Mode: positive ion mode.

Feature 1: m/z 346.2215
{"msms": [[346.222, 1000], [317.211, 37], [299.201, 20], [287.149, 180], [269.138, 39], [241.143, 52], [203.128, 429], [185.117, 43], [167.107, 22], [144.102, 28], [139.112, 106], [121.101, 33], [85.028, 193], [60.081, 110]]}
Lipid: CAR 10:1;O2 (C17H31NO6, [M+H]+). Observed at 10.3 min.

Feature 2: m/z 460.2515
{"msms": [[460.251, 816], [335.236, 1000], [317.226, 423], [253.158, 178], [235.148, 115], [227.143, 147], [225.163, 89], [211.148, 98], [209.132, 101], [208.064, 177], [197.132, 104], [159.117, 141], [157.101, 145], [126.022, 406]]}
Level 3: related to the [M+H-2H2O]+ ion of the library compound, CC(CCC(=O)NCCS(=O)(=O)O)C1CCC2C3C(O)CC4CC(=O)CCC4(C)C3CC(O)C12C, with -H2O (-18.0106 Da). 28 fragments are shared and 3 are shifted. That gives C26H38NO4S+. The formula is firmer than the structure. Observed at 10.3 min.

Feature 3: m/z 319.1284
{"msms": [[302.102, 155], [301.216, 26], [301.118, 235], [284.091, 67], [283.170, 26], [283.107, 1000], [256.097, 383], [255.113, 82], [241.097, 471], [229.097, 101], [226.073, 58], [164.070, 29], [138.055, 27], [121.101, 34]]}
Ion C16H19N2O5+, likely [M+H]+ of C16H18N2O5; structure open. Estimated probability 0.95. Observed at 10.3 min.
Ranked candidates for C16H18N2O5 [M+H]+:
- C=CC1=C(C)C(=O)NC1(O)C=C1NC(=O)C(CCC(=O)O)=C1C: 19%
- C=CC1=C(C)C(=O)NC1=CC1(O)NC(=O)C(CCC(=O)O)=C1C: 8%
- C=CC1=C(C)C(O)(C=C2NC(=O)C(CCC(=O)O)=C2C)NC1=O: 6%
- other: 67%

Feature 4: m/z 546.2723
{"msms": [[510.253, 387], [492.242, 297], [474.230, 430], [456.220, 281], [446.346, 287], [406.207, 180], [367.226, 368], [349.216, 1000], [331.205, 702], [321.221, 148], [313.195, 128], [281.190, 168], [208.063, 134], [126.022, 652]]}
Ion C26H44NO9S+, likely [M+H]+ of C26H43NO9S; structure open. Class: Steroids and steroid derivatives. Estimated probability 0.94. Observed at 10.3 min.

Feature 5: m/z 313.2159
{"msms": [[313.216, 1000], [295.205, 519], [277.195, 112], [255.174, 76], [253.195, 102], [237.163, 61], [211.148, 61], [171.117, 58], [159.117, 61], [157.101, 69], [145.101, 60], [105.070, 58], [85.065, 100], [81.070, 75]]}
Fragments: 295.205 C21H27O+, 277.195 C21H25+, 253.195 C19H25+. Composition C21H29O2+; not identified further. Estimated probability 1.00. Observed at 10.3 min.

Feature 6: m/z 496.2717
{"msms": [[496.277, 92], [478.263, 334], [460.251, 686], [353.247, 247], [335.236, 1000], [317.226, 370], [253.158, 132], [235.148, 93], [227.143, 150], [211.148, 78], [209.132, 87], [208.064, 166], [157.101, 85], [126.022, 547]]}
Fragments: 460.251 C26H38NO4S+, 335.236 C24H31O+. Composition C26H42NO6S+; not identified further. Class: Steroids and steroid derivatives. Estimated probability 1.00. Observed at 10.4 min.

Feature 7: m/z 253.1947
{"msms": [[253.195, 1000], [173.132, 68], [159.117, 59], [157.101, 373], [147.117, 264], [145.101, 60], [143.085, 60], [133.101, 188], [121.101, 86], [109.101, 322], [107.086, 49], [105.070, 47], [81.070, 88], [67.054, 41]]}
Composition C19H25+; not identified further. Estimated probability 1.00. Observed at 10.4 min.

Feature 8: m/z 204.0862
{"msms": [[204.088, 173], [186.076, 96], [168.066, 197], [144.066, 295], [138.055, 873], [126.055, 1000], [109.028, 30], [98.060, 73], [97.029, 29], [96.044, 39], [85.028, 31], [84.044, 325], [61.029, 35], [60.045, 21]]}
Composition C8H14NO5+; not identified further. Estimated probability 1.00. Observed at 10.4 min.

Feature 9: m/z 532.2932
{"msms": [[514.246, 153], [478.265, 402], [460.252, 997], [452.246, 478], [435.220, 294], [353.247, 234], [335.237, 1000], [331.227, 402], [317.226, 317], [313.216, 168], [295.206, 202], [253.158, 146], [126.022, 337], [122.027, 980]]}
Ion C26H46NO8S+, likely [M+H]+ of C26H45NO8S; structure open. Class: Steroids and steroid derivatives. Estimated probability 0.96. Observed at 10.4 min.
Ranked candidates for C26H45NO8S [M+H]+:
- CC(CCC(=O)NCCS(=O)(=O)O)C1CCC2C3C(O)CC4C(O)C(O)CCC4(C)C3CC(O)C12C: 10%
- CC(CCC(=O)NCCS(=O)(=O)O)C1CCC2(O)C3C(O)CC4CC(O)CC(O)C4(C)C3CCC12C: 7%
- CC(CCC(=O)NCCS(=O)(=O)O)C1CCC2C3C(O)CC4CC(O)CC(O)C4(C)C3CC(O)C12C (in silico): 5%
- other: 78%

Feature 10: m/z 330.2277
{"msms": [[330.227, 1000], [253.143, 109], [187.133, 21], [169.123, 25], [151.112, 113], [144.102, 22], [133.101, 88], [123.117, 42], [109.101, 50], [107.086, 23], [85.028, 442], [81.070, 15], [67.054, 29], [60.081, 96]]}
Peaks explained: 253.143 C14H21O4+, 151.112 C10H15O+, 133.101 C10H13+, 109.101 C8H13+, 85.028 C4H5O2+, 60.081 C3H10N+. Fragments are those of a acylcarnitine. Mass fits CAR 10:1;O, C17H31NO5, as [M+H]+. The places of the oxygens and of any double bond are not determined. Observed at 10.4 min.

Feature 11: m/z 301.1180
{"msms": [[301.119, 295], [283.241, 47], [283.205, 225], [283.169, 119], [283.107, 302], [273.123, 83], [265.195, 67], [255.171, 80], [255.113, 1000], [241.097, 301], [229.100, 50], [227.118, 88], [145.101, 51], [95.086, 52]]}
Ion C16H17N2O4+, likely [M+H]+ of C16H16N2O4; structure open. Estimated probability 0.74. Observed at 10.5 min.

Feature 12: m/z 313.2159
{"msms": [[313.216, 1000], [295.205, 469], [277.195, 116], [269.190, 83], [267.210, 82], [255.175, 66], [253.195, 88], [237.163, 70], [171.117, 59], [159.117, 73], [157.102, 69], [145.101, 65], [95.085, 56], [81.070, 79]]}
Composition C21H29O2+; not identified further. Estimated probability 1.00. May be an in-source fragment of scan 9. Observed at 10.5 min.

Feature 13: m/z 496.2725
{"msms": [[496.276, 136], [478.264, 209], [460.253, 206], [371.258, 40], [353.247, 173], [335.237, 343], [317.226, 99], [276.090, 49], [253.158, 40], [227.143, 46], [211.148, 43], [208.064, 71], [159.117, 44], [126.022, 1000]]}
Composition C26H42NO6S+; not identified further. Class: Steroids and steroid derivatives. Estimated probability 1.00. Observed at 10.5 min.

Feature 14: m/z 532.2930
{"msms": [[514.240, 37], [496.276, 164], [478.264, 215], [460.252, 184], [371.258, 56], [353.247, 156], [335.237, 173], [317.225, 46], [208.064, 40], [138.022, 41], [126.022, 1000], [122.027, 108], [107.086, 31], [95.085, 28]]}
Ion C26H46NO8S+, likely [M+H]+ of C26H45NO8S; structure open. Estimated probability 0.93. Observed at 10.5 min.
Ranked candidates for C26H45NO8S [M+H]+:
- CC(CCC(=O)NCCS(=O)(=O)O)C1CCC2C3C(O)CC4C(O)C(O)CCC4(C)C3CC(O)C12C: 9%
- CC(CCC(=O)NCCS(=O)(=O)O)C1CCC2(O)C3C(O)CC4CC(O)CC(O)C4(C)C3CCC12C: 5%
- CC(CC(O)C(=O)NCCS(=O)(=O)O)C1CC(O)C2C3C(O)CC4CC(O)CCC4(C)C3CCC12C: 5%
- CC(CCC(=O)NCCS(=O)(=O)O)C1CCC2C3C(O)C(O)C4CC(O)CCC4(C)C3CC(O)C12C (in silico): 3%
- other: 78%

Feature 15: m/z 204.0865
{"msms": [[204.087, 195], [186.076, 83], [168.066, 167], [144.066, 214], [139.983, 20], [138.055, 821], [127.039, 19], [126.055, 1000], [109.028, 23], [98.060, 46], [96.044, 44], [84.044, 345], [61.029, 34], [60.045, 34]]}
Composition C8H14NO5+; not identified further. Class: Organooxygen compounds. Estimated probability 1.00. Observed at 10.5 min.

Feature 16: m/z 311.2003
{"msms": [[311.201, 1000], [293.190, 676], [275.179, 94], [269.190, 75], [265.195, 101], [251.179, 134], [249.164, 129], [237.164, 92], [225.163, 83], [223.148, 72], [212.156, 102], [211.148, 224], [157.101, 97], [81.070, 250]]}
Composition C21H27O2+; not identified further. Class: Steroids and steroid derivatives. Estimated probability 1.00. Observed at 10.5 min.

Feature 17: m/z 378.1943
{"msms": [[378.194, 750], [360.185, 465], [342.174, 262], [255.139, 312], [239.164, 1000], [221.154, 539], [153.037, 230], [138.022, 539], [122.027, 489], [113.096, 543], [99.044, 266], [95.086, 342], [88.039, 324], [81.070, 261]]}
Ion C17H32NO6S+, likely [M+H]+ of C17H31NO6S; structure open. Estimated probability 0.72. Observed at 10.6 min.

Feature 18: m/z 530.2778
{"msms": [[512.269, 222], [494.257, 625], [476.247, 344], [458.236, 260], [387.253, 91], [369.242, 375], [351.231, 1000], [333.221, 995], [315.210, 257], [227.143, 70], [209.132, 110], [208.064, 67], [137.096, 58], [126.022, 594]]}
Peaks explained: 494.257 C26H40NO6S+, 476.247 C26H38NO5S+, 369.242 C24H33O3+, 351.231 C24H31O2+, 333.221 C24H29O+, 126.022 C2H8NO3S+. Ion C26H44NO8S+, likely [M+H]+ of C26H43NO8S; structure open. Class: Steroids and steroid derivatives. Estimated probability 0.94. Observed at 10.6 min.
Ranked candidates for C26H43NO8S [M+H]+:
- CC(C=CC(=O)NCCS(=O)(=O)O)C1CCC2C3C(O)C(O)C4CC(O)CCC4(C)C3CC(O)C12C: 27%
- CC(C=CC(=O)NCCS(=O)(=O)O)C1CCC2C3C(O)C(O)C4CC(O)C(O)CC4(C)C3CCC12C (in silico): 3%
- other: 70%

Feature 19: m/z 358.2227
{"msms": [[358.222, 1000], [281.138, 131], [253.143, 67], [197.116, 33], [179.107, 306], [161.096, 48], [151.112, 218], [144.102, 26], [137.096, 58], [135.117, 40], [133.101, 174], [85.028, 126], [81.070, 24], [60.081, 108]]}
CAR 11:2;O2, C18H31NO6, [M+H]+; acylcarnitine by its class-specific fragments. Observed at 10.6 min.

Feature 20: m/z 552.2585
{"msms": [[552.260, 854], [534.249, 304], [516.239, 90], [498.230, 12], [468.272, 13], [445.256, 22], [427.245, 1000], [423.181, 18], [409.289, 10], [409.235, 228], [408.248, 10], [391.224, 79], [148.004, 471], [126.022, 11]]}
Assigned ions: 534.249 C26H41NNaO7S+, 427.245 C24H36NaO5+, 148.004 C2H7NNaO3S+, 126.022 C2H8NO3S+. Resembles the [M+Na]+ spectrum of a known compound (CC(CCC(=O)NCCS(=O)(=O)O)C1CCC2C3C(O)CC4CC(=O)CCC4(C)C3CC(O)C12C, m/z 536.2652); the precursor differs by +O. (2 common, 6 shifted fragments) Formula C26H43NO8S, [M+Na]+. Reads as an extra oxygen (hydroxylated or oxidized form). The link is tentative. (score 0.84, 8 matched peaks). Observed at 10.6 min.

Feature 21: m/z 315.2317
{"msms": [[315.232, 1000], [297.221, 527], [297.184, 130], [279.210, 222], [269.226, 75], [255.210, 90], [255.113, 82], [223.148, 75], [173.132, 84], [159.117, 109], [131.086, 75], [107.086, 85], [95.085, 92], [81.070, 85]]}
Composition C21H31O2+; not identified further. Class: Steroids and steroid derivatives. Estimated probability 1.00. Observed at 10.6 min.

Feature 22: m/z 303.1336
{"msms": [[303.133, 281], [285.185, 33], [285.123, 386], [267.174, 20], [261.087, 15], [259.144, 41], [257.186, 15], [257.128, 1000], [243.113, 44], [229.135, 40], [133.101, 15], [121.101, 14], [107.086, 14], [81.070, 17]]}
Ion C16H19N2O4+, likely [M+H]+ of C16H18N2O4; structure open. Estimated probability 0.91. Observed at 10.6 min.
Ranked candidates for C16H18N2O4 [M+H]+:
- C=CC1=C(C)C(=CC2=C(C)C(CCC(=O)O)C(=O)N2)NC1=O: 10%
- CCC1=C(C)C(=O)NC1=CC1=NC(=O)C(CCC(=O)O)=C1C (in silico): 7%
- other: 83%

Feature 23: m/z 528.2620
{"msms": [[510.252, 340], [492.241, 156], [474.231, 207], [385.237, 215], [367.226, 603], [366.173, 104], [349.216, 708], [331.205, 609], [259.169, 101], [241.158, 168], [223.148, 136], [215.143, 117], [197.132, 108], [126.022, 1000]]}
Ion formula probably C26H42NO8S+. Estimated probability 0.65. Observed at 10.6 min.

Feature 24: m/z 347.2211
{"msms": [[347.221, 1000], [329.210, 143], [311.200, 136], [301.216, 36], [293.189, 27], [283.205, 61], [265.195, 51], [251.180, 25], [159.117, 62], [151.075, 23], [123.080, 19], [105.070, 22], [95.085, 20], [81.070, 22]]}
Composition C21H31O4+; not identified further. Class: Steroids and steroid derivatives. Estimated probability 1.00. Observed at 10.6 min.

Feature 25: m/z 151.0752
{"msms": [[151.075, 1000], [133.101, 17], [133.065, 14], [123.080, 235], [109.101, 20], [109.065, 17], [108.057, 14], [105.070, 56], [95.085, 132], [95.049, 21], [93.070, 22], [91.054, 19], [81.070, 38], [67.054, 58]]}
Composition C9H11O2+; not identified further. Estimated probability 1.00. Observed at 10.6 min.

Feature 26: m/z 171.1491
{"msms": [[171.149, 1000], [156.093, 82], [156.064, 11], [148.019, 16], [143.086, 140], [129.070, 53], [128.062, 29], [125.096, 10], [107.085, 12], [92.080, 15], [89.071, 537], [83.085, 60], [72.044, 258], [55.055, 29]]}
Ion C9H19N2O+, likely [M+H]+ of C9H18N2O; structure open. Estimated probability 0.95. Observed at 10.6 min.
Ranked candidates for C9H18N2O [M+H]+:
- 3-Cyclohexyl-1,1-dimethylurea, CN(C)C(=O)NC1CCCCC1: 31%
- other: 69%

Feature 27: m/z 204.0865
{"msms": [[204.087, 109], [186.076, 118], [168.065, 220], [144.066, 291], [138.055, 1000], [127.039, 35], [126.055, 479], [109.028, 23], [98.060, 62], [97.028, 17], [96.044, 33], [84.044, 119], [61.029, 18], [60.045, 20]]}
Composition C8H14NO5+; not identified further. Class: Organooxygen compounds. May be an in-source fragment. Estimated probability 1.00. Observed at 10.7 min.

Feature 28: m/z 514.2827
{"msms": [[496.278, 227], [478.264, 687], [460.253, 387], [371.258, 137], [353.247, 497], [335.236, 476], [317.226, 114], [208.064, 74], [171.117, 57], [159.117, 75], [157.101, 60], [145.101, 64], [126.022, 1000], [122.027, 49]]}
Ion C26H44NO7S+, likely [M+H]+ of C26H43NO7S; structure open. Class: Steroids and steroid derivatives. Estimated probability 0.92. Observed at 10.7 min.
Ranked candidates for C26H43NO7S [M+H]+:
- 7-oxo-taurodeoxycholate, CC(CCC(=O)NCCS(=O)(=O)O)C1CCC2C3C(=O)CC4CC(O)CCC4(C)C3CC(O)C12C: 7%
- CC(CCC(=O)NCCS(=O)(=O)O)C1CCC2C3C(=O)C(O)C4CC(O)CCC4(C)C3CCC12C (in silico): 6%
- other: 87%

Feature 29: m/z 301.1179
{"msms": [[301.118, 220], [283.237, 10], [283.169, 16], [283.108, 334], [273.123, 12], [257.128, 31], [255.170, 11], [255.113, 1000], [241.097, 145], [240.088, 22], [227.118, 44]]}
Ion C16H17N2O4+, likely [M+H]+ of C16H16N2O4; structure open. Estimated probability 0.86. Observed at 10.7 min.
Ranked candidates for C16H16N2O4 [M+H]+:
- C=CC1=C(C)C(=CC2=C(C)C(=CCC(=O)O)C(=O)N2)NC1=O (in silico): 5%
- C=CC1=C(C)C(=O)NC1=CC1=C(C)C(=CCC(=O)O)C(=O)N1 (in silico): 5%
- other: 90%

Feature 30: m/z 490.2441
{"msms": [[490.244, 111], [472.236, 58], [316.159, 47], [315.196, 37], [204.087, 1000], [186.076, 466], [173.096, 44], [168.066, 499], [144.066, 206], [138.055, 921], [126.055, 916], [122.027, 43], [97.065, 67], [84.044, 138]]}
Ion C26H36NO8+, likely [M+H]+ of C26H35NO8; structure open. Estimated probability 0.94. Observed at 10.7 min.
Ranked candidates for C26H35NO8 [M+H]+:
- CC(=O)NC1C(OC2CC(=O)C3(C)CCC4c5ccc(O)cc5CCC4C23)OC(CO)C(O)C1O: 11%
- CC(=O)NC1C(OC2CC3C4CCc5cc(O)ccc5C4CCC3(C)C2=O)OC(CO)C(O)C1O (in silico): 6%
- other: 83%

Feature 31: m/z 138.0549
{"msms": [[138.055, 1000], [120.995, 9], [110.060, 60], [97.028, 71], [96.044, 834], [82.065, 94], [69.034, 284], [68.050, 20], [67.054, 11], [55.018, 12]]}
Composition C7H8NO2+; not identified further. May be an in-source fragment. Estimated probability 1.00. Possibly an in-source product of scan 27. Observed at 10.7 min.

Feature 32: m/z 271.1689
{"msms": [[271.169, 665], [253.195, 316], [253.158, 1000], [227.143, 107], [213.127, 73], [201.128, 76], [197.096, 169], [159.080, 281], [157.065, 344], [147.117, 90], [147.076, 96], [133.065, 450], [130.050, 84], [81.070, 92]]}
Main product ions: 253.158 C18H21O+, 157.065 C11H9O+, 133.065 C9H9O+. Composition C18H23O2+; not identified further. Class: Steroids and steroid derivatives. Estimated probability 1.00. Observed at 10.7 min.

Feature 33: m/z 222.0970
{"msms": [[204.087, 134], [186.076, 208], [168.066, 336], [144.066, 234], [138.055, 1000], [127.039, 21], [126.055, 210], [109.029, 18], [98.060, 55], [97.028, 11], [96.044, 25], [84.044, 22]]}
Fragment formulas: 168.066 C8H10NO3+, 138.055 C7H8NO2+. Putatively N-acetylglucosamine (C8H15NO6, [M+H]+): CC(=O)NC1C(O)OC(CO)C(O)C1O Could also be N-Acetyl-D-Mannosamine (CC(=O)NC(C=O)C(O)C(O)C(O)CO). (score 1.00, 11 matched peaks). Observed at 10.7 min.

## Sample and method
Species: Homo sapiens
Material: meconium
Method: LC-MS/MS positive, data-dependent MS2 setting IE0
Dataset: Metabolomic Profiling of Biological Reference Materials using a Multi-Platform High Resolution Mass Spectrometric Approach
